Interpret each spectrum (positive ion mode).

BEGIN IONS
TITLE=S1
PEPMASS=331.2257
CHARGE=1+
69.070 16 C5H9+
81.070 25 C6H9+
93.070 17 C7H9+
95.049 55 C6H7O+
95.085 31 C7H11+
107.085 27 C8H11+
109.101 100 C8H13+
121.101 35
123.044 54 C7H7O2+
135.116 45 C10H15+
141.054 55 C7H9O3+
189.163 46 C14H21+
191.179 49 C14H23+
221.116 18
231.137 20 C15H19O2+
295.205 53 C21H27O+
313.215 76 C21H29O2+
331.225 67 precursor
END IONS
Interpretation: The ion is C21H31O3+. Class: Prenol lipids. RT = 6.2 min

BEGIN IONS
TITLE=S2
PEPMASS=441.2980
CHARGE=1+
69.070 46 C5H9+
81.070 57 C6H9+
83.085 30 C6H11+
85.065 44 C5H9O+
95.085 37 C7H11+
107.085 35 C8H11+
109.101 25 C8H13+
113.059 26 C6H9O2+
121.101 21
123.116 27 C9H15+
173.096 30 C12H13O+
249.163 34 C19H21+
267.174 42 C19H23O+
281.190 57 C20H25O+
299.200 27 C20H27O2+
405.280 21
423.289 100 C28H39O3+
441.299 68 precursor
END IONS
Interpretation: The ion is C28H41O4+. RT = 6.3 min

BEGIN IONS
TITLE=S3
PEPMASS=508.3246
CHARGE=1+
67.054 4
69.070 8 C5H9+
81.070 7 C6H9+
83.085 5 C6H11+
86.096 9
89.059 7
95.085 6 C7H11+
135.080 63 C9H11O+
170.117 4
173.096 15 C12H13O+
223.132 100 C13H19O3+
224.136 8
287.200 5 C19H27O2+
309.205 6 C18H29O4+
337.272 24 C21H37O3+
347.221 3
375.303 11
508.324 21 precursor
END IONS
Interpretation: Likely formula C28H42O7 ([M+NH4]+, ion C28H46NO7+). Class: Benzene and substituted derivatives. RT = 6.3 min.
Chance of each structure for C28H42O7 [M+NH4]+: CCCCOCCOCC(O)COc1ccc(C(C)(C)c2ccc(OCC(O)COC)cc2)cc1: 0.49; something else: 0.51

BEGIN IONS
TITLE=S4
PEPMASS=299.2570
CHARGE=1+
57.070 83 C4H9+
67.054 42 C5H7+
69.070 65 C5H9+
71.085 100 C5H11+
81.070 100 C6H9+
83.085 72 C6H11+
85.101 33 C6H13+
95.085 93 C7H11+
97.101 73 C7H13+
109.101 56 C8H13+
111.116 32 C8H15+
123.116 42 C9H15+
141.127 47 C9H17O+
155.143 51 C10H19O+
245.226 38 C18H29+
263.236 29 C18H31O+
282.278 79
299.256 28 precursor
END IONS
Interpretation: The ion is C18H35O3+. Class: Fatty Acyls. RT = 6.2 min

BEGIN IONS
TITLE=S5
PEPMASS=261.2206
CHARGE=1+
81.070 17 C6H9+
93.070 18 C7H9+
95.085 16 C7H11+
107.085 18 C8H11+
109.101 13 C8H13+
121.101 28
133.101 13 C10H13+
135.117 21 C10H15+
145.101 16 C11H13+
147.117 14 C11H15+
149.132 16 C11H17+
159.116 13 C12H15+
161.132 18 C12H17+
163.148 21 C12H19+
173.132 15 C13H17+
187.148 14 C14H19+
243.210 74 C18H27+
261.221 100 precursor
END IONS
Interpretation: The ion is C18H29O+. RT = 6.4 min

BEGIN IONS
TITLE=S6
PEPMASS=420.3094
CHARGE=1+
95.049 10 C6H7O+
107.085 8 C8H11+
109.101 90 C8H13+
123.044 12 C7H7O2+
145.101 7 C11H13+
147.116 10 C11H15+
155.070 14 C8H11O3+
187.148 11 C14H19+
189.163 9 C14H21+
210.037 66
235.132 12 C14H19O3+
261.148 13 C16H21O3+
287.163 11
293.189 9
311.199 11
325.215 10 C22H29O2+
343.225 100 C22H31O3+
344.229 15
END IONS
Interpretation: Likely formula C25H38O4 ([M+NH4]+, ion C25H42NO4+). RT = 6.4 min

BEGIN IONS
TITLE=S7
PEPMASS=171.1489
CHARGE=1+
57.070 20 C4H9+
72.044 40 C3H6NO+
83.085 13 C6H11+
84.044 6 C4H6NO+
89.071 69 C3H9N2O+
100.112 34 C6H14N+
102.018 6
107.085 6 C8H11+
109.101 8 C8H13+
111.044 7
111.080 8 C7H11O+
116.053 7
125.059 10
130.050 10
142.146 8
148.977 12
153.091 14
171.149 100 precursor
END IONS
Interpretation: Likely formula C9H18N2O ([M+H]+, ion C9H19N2O+). RT = 6.3 min

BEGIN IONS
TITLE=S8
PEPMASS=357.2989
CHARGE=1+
57.070 34 C4H9+
67.054 41 C5H7+
69.070 69 C5H9+
71.085 28 C5H11+
81.070 72 C6H9+
83.085 67 C6H11+
93.070 28 C7H9+
95.085 83 C7H11+
97.101 59 C7H13+
107.085 35 C8H11+
109.101 54 C8H13+
121.101 100
123.117 24 C9H15+
135.117 89 C10H15+
149.132 45 C11H17+
247.241 84 C18H31+
265.252 99 C18H33O+
339.288 77 C21H39O3+
END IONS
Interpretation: [M+H]+ of MG 18:1, C21H40O4; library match, given at the level the spectrum supports. Double-bond position and branching are not determined. RT = 6.4 min

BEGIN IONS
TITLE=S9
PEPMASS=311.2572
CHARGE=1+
67.054 74 C5H7+
69.070 35 C5H9+
81.070 100 C6H9+
93.070 71 C7H9+
95.085 94 C7H11+
107.085 79 C8H11+
109.101 48 C8H13+
121.101 97
131.085 44 C10H11+
135.080 36 C9H11O+
135.116 45 C10H15+
145.101 35 C11H13+
149.096 88 C10H13O+
163.111 42 C11H15O+
219.210 54 C16H27+
243.210 59 C18H27+
261.221 78 C18H29O+
293.247 31 C19H33O2+
END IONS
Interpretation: The ion is C19H35O3+. RT = 6.5 min

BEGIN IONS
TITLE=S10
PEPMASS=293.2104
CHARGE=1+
67.054 78 C5H7+
79.054 49 C6H7+
81.070 100 C6H9+
93.070 84 C7H9+
95.085 83 C7H11+
97.065 54 C6H9O+
107.085 82 C8H11+
109.101 51 C8H13+
121.101 94
131.085 42 C10H11+
135.116 47 C10H15+
149.096 73 C10H13O+
219.210 56 C16H27+
243.210 44
257.080 90
261.221 58
275.200 50 C18H27O2+
293.211 41 precursor
END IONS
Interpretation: The ion is C18H29O3+. RT = 6.5 min

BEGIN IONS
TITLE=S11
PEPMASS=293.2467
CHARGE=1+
67.054 77 C5H7+
79.054 44 C6H7+
81.070 100 C6H9+
93.070 86 C7H9+
95.085 80 C7H11+
97.065 39 C6H9O+
107.085 76 C8H11+
109.101 43 C8H13+
121.101 90
131.085 42 C10H11+
135.116 43 C10H15+
145.101 36 C11H13+
149.096 73 C10H13O+
219.210 58 C16H27+
243.210 40 C18H27+
257.080 98
261.220 60 C18H29O+
275.200 51
END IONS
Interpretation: The ion is C19H33O2+. May be an in-source fragment of S9. RT = 6.5 min

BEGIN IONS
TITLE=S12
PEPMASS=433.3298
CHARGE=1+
85.065 5 C5H9O+
107.085 2
113.059 5 C6H9O2+
121.101 3
147.116 5 C11H15+
159.116 3
161.132 24 C12H17+
163.111 2
173.132 2
255.210 25 C19H27+
256.213 3
272.208 2
273.221 100 C19H29O+
274.224 13
357.277 7 C24H37O2+
415.319 28 C27H43O3+
416.323 6
433.330 13 precursor
END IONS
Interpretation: Likely formula C27H44O4 ([M+H]+, ion C27H45O4+). RT = 6.5 min

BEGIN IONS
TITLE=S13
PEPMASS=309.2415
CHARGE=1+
67.054 71 C5H7+
69.070 52 C5H9+
79.054 46 C6H7+
81.070 100 C6H9+
91.054 45 C7H7+
93.070 100 C7H9+
95.085 63 C7H11+
105.070 57 C8H9+
107.085 52 C8H11+
119.085 60 C9H11+
121.101 62
133.101 77 C10H13+
147.116 58 C11H15+
212.971 63
217.194 85 C16H25+
230.982 67
259.205 63 C18H27O+
291.230 47 C19H31O2+
END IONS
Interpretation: The ion is C19H33O3+. RT = 6.2 min

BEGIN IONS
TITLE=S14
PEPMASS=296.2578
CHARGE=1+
57.070 51 C4H9+
62.060 100 C2H8NO+
67.054 53 C5H7+
69.070 28 C5H9+
71.085 53 C5H11+
81.070 82 C6H9+
93.070 26 C7H9+
95.085 73 C7H11+
99.080 28 C6H11O+
109.101 46 C8H13+
113.096 30 C7H13O+
121.101 37
123.116 29 C9H15+
135.116 27 C10H15+
141.127 43 C9H17O+
261.221 28 C18H29O+
279.231 86 C18H31O2+
296.258 29 precursor
END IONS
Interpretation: NAE 16:2, C18H33NO2, [M+H]+; N-acylethanolamine by its class-specific fragments. The chain is known only by its carbons and double bonds. RT = 6.5 min

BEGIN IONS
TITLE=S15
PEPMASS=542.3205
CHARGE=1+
57.034 3
67.054 7 C5H7+
69.070 7 C5H9+
81.070 10 C6H9+
83.085 5 C6H11+
86.096 35 C5H12N+
95.085 10 C7H11+
109.101 5 C8H13+
146.981 100 C2H5NaO4P+
188.008 3
264.158 3
337.273 31 C21H37O3+
338.275 4
359.255 5 C21H36NaO3+
483.247 40 C23H41NaO7P+
484.250 6
506.143 4
542.319 24 precursor
END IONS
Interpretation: Likely formula C26H50NO7P ([M+Na]+, ion C26H50NNaO7P+). Class: Glycerophospholipids. RT = 6.2 min

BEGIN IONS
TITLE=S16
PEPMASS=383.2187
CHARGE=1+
81.070 3 C6H9+
93.070 2 C7H9+
95.085 2 C7H11+
109.101 1 C8H13+
116.107 3
121.101 1
123.117 2 C9H15+
159.116 1 C12H15+
163.036 3 C7H8NaO3+
177.052 20 C8H10NaO3+
193.047 12 C8H10NaO4+
229.156 31 C14H22NaO+
230.159 3
243.171 12 C15H24NaO+
311.292 1
314.174 1
368.350 2
383.218 100 precursor
END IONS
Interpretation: Likely formula C22H32O4 ([M+Na]+, ion C22H32NaO4+). RT = 6.2 min.
Chance of each structure for C22H32O4 [M+Na]+: Guignardone Y, COC1CC(O)C2=C(CC3C(C(C)=CCC=C(C)C)CCC3(C)O2)C1=O: 0.06; Tricycloalternarene 10b, COC1CCC2=C(CC3C(C(C)CCC=C(C)CO)=CCC3(C)O2)C1=O: 0.04; something else: 0.90

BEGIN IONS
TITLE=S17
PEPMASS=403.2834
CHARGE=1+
81.070 74 C6H9+
93.070 45 C7H9+
95.085 100 C7H11+
107.085 52 C8H11+
109.101 58 C8H13+
119.085 38 C9H11+
121.101 42
133.101 42 C10H13+
135.080 46 C9H11O+
135.117 50 C10H15+
145.101 33 C11H13+
147.117 34 C11H15+
159.117 32 C12H15+
161.132 41 C12H17+
220.094 40
367.187 37
384.309 46
403.282 84 precursor
END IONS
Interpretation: The ion is C25H39O4+. RT = 6.3 min

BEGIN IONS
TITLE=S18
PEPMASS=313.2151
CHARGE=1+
57.070 13 C4H9+
71.085 11 C5H11+
81.070 10 C6H9+
95.085 9 C7H11+
123.116 6 C9H15+
175.111 87 C12H15O+
176.115 6
185.096 13 C13H13O+
187.111 14 C13H15O+
223.148 9 C17H19+
227.142 100 C16H19O+
228.146 10
241.158 7 C17H21O+
283.205 39 C20H27O+
294.214 12
295.204 21 C21H27O+
296.294 8
313.215 27 precursor
END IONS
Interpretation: The ion is C21H29O2+. RT = 6.3 min

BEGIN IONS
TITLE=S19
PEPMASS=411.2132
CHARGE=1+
69.070 6 C5H9+
81.070 8 C6H9+
85.065 13 C5H9O+
95.085 7 C7H11+
107.085 6 C8H11+
109.101 6 C8H13+
113.059 7 C6H9O2+
145.101 6 C11H13+
147.117 5 C11H15+
159.116 6 C12H15+
163.036 25 C7H8NaO3+
182.117 15
214.107 22
269.189 27 C19H25O+
271.166 35 C16H24NaO2+
350.255 20
351.192 31 C21H28NaO3+
411.213 100 precursor
END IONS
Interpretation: Likely formula C23H32O5 ([M+Na]+, ion C23H32NaO5+). RT = 6.3 min

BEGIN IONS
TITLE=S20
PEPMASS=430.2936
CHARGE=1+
119.085 10 C9H11+
144.065 12
161.132 14 C12H17+
170.117 28 C9H16NO2+
182.117 25 C10H16NO2+
196.096 7 C10H14NO3+
196.133 7 C11H18NO2+
214.107 100 C10H16NO4+
253.195 17
269.189 9
271.205 27
340.226 10 C22H30NO2+
358.237 11 C22H32NO3+
394.273 17 C26H36NO2+
411.287 9
412.284 82 C26H38NO3+
413.295 21
430.296 11 precursor
END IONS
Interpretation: Level 3: C26H39NO4 | [M+H]+ | C(C)C(C)c1c(O)c(C(=O)C2C3C(C)CC(C)CC3C=CC2C2(C)OC2C)c(O)n1C or isomer. RT = 6.2 min

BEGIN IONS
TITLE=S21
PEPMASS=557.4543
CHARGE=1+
55.054 7 C4H7+
67.054 15 C5H7+
69.070 13 C5H9+
81.070 23 C6H9+
83.085 9 C6H11+
93.070 9 C7H9+
95.085 21 C7H11+
105.070 11 C8H9+
107.085 8 C8H11+
109.101 13 C8H13+
119.085 14 C9H11+
123.116 8 C9H15+
131.085 8 C10H11+
133.101 7 C10H13+
145.101 9 C11H13+
161.132 9 C12H17+
175.148 8 C13H19+
557.454 100 precursor
END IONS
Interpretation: The ion is C36H61O4+. Class: Fatty Acyls. RT = 6.4 min

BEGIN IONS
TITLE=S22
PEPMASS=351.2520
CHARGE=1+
67.054 34 C5H7+
71.085 100 C5H11+
79.054 29 C6H7+
81.070 44 C6H9+
91.054 23 C7H7+
93.070 49 C7H9+
95.085 42 C7H11+
99.080 83 C6H11O+
105.070 23 C8H9+
107.085 33 C8H11+
109.101 25 C8H13+
121.101 31
135.116 39 C10H15+
151.111 43 C10H15O+
161.132 30 C12H17+
179.143 93 C12H19O+
277.215 65 C18H29O2+
351.252 50 precursor
END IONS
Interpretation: The ion is C21H35O4+. RT = 6.2 min

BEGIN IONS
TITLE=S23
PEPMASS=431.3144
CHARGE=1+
85.065 7 C5H9O+
107.085 6 C8H11+
109.101 6 C8H13+
113.059 7 C6H9O2+
121.101 10
133.101 5 C10H13+
147.116 9 C11H15+
157.101 14 C12H13+
159.116 8 C12H15+
175.111 5 C12H15O+
253.194 50 C19H25+
254.198 6
271.205 100 C19H27O+
272.208 12
355.262 9 C24H35O2+
413.304 33 C27H41O3+
414.307 6
431.314 14 precursor
END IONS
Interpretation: The ion is C27H43O4+. Class: Steroids and steroid derivatives. RT = 6.3 min

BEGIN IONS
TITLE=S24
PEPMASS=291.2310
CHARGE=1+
67.054 24 C5H7+
81.070 41 C6H9+
93.070 46 C7H9+
95.085 37 C7H11+
105.070 32 C8H9+
107.085 29 C8H11+
119.085 36 C9H11+
121.101 32
133.101 45 C10H13+
147.116 38 C11H15+
161.132 28 C12H17+
175.111 23 C12H15O+
175.148 24 C13H19+
217.194 95 C16H25+
241.194 32 C18H25+
249.184 25 C16H25O2+
259.205 54 C18H27O+
291.230 100 precursor
END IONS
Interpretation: The ion is C19H31O2+. RT = 6.3 min

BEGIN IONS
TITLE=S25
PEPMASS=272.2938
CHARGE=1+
57.070 11 C4H9+
62.060 22 C2H8NO+
69.070 1
71.085 9 C5H11+
81.070 1
85.101 6 C6H13+
95.085 1
105.070 1
131.085 1
145.101 1
227.070 1
231.174 2
241.049 1
254.283 1
255.065 1
255.139 1
258.051 2
272.294 100 precursor
END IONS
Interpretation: Likely formula C17H37NO ([M+H]+, ion C17H38NO+). RT = 6.1 min.
Chance of each structure for C17H37NO [M+H]+: CCCCCCCCCCCCCC(C)NCCO (in silico): 0.12; 2-pentadecoxyethanamine, CCCCCCCCCCCCCCCOCCN: 0.10; something else: 0.78

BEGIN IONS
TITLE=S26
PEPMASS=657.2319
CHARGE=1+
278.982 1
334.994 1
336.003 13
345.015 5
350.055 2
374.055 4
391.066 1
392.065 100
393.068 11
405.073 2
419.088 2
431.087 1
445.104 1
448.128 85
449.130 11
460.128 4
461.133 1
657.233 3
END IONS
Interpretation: No confident match or formula. RT = 6.2 min

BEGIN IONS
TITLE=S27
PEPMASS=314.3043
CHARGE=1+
57.034 3
57.070 14 C4H9+
67.054 3
69.070 3 C5H9+
71.085 10 C5H11+
81.070 6
83.085 4 C6H11+
85.101 7 C6H13+
86.060 6 C4H8NO+
95.085 7
100.075 12
109.101 4
176.115 3
228.146 4
272.236 4
296.294 100 C19H38NO+
297.297 13
314.305 38 precursor
END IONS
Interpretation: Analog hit: SPB 18:0;O | [M+H]+ | delta +27.9949 | +CO. Likely C19H39NO2, observed as [M+H]+. The link is tentative. RT = 6.4 min

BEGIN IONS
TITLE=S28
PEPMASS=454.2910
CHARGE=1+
57.034 4 C3H5O+
57.070 14 C4H9+
67.054 4
69.070 6 C5H9+
71.085 14 C5H11+
81.070 9 C6H9+
83.085 7 C6H11+
85.101 9 C6H13+
95.085 13 C7H11+
97.101 4
109.101 8 C8H13+
123.116 4 C9H15+
257.247 3
266.110 6
282.279 4 C18H36NO+
313.273 100 C19H37O3+
314.276 12
380.182 18
END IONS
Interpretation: LPE 16:0, C21H44NO7P, [M+H]+; lysophosphatidylethanolamine by its class-specific fragments. Branching and the place of the chain on the backbone are not determined. RT = 6.3 min

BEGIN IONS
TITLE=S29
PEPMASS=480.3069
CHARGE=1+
55.054 4
57.034 5 C3H5O+
57.070 5 C4H9+
67.054 6 C5H7+
69.070 12 C5H9+
71.085 4
81.070 9 C6H9+
83.085 12 C6H11+
93.070 4 C7H9+
95.085 11 C7H11+
97.101 10 C7H13+
107.085 4
109.101 7 C8H13+
121.101 8
135.116 7 C10H15+
308.294 10 C20H38NO+
339.288 100 C21H39O3+
340.291 13
END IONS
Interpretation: LPE 18:1, C23H46NO7P, [M+H]+; lysophosphatidylethanolamine by its class-specific fragments. The chain is known only by its carbons and double bonds. RT = 6.5 min

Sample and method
Sample origin: Alternaria
MS platform: Q Exactive
This injection: extract: ethyl acetate; material: fungal culture extract; method: C18 reverse phase, positive ESI, Q Exactive; time: 3 weeks
Dataset: Chemical and Genetic Fungal Diversity
Tags: LCMS, ALTERNARIA
Accession: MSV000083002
